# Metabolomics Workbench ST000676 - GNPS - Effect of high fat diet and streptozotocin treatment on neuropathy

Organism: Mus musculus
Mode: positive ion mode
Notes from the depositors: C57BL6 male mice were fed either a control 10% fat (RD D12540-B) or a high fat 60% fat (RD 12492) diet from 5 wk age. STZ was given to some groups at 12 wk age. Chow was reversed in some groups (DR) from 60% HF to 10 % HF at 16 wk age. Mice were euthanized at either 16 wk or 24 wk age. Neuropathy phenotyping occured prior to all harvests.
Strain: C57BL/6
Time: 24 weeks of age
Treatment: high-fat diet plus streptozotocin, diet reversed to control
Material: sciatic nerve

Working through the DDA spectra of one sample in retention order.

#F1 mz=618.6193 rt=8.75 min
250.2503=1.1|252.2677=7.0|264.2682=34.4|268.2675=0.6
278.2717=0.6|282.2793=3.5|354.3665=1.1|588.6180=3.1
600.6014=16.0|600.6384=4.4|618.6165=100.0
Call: Fragments: 282.2793 C18H36NO+, 264.2682 C18H34N+, 252.2677 C17H34N+. [M+H-H2O]+ of Cer 18:1;O2/23:0, C41H81NO3 (rule-based lipid annotation). Double-bond positions are not determined.

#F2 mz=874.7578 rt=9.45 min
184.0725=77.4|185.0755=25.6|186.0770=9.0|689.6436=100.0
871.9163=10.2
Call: Lipid: PC O-43:0 (C51H104NO7P, [M+H]+).

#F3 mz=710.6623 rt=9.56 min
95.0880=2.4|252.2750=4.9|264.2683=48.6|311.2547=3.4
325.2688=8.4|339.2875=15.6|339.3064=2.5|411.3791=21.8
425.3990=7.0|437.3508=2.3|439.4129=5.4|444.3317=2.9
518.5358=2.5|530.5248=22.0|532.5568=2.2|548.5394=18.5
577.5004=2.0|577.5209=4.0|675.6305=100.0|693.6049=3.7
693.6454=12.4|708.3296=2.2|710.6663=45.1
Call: Fragment formulas: 675.6305 C44H83O4+, 264.2683 C18H34N+. Precursor ion composition C44H88NO5+; no structure assigned.

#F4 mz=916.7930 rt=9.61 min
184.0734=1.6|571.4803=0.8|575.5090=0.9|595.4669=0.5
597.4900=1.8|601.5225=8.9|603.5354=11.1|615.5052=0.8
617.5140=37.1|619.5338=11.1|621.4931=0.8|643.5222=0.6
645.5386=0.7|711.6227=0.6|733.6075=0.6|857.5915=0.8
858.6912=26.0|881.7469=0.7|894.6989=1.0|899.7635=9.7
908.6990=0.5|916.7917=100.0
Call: Fragments: 899.7635 C57H103O7+, 617.5140 C39H69O5+, 603.5354 C39H71O4+. Composition C57H106NO7+; not identified further. Likely class: Glycerolipids.

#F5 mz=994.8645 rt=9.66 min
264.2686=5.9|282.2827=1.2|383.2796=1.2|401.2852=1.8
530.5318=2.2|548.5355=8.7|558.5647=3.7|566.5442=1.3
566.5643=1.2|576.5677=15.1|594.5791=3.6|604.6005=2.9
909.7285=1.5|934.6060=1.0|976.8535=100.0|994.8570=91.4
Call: Assigned ions: 976.8535 C60H114NO8+, 576.5677 C38H74NO2+, 264.2686 C18H34N+. Likely formula C60H115NO9 ([M+H]+, ion C60H116NO9+).
Candidates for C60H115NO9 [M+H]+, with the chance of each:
  CCCCCCCCCCCCCC=CC(O)C(COC1OC(CO)C(O)C(O)C1OC(=O)CCCCCCCCCCCCCCC)NC(=O)CCCCCCCCCCCCCCCCCCC (in silico), p=17%
  CCCCCCCCCCCCCC=CC(O)C(COC1OC(COC(=O)CCCCCCCCCCCCCCC)C(O)C(O)C1O)NC(=O)CCCCCCCCCCCCCCCCCCC (in silico), p=4%
  other, p=79%

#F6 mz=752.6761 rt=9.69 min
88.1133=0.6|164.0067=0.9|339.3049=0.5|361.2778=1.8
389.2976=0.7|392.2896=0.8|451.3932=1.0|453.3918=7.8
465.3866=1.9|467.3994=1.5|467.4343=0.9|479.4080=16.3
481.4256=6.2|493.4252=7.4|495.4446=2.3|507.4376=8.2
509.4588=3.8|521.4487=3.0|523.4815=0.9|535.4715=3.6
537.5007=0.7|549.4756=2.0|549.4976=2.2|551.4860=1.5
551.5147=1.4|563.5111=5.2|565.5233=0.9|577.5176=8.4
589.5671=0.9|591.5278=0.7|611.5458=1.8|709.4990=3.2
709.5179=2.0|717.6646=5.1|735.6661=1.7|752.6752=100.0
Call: Peaks explained: 577.5176 C37H69O4+, 507.4376 C32H59O4+, 493.4252 C31H57O4+, 481.4256 C30H57O4+, 479.4080 C30H55O4+, 453.3918 C28H53O4+. Composition C46H90NO6+; not identified further. Likely class: Glycerolipids.

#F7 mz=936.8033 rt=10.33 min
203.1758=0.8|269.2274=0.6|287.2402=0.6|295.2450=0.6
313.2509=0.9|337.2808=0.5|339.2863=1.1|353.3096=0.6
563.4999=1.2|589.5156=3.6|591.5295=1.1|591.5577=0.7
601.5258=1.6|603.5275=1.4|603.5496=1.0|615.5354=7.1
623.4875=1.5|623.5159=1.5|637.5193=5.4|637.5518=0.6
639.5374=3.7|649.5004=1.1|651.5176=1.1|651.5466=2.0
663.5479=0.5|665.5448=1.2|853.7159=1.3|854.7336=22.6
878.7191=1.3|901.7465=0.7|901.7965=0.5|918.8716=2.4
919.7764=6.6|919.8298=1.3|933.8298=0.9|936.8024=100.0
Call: Peaks explained: 919.7764 C60H103O6+, 637.5193 C42H69O4+, 615.5354 C40H71O4+. Likely formula C60H102O6 ([M+NH4]+, ion C60H106NO6+).
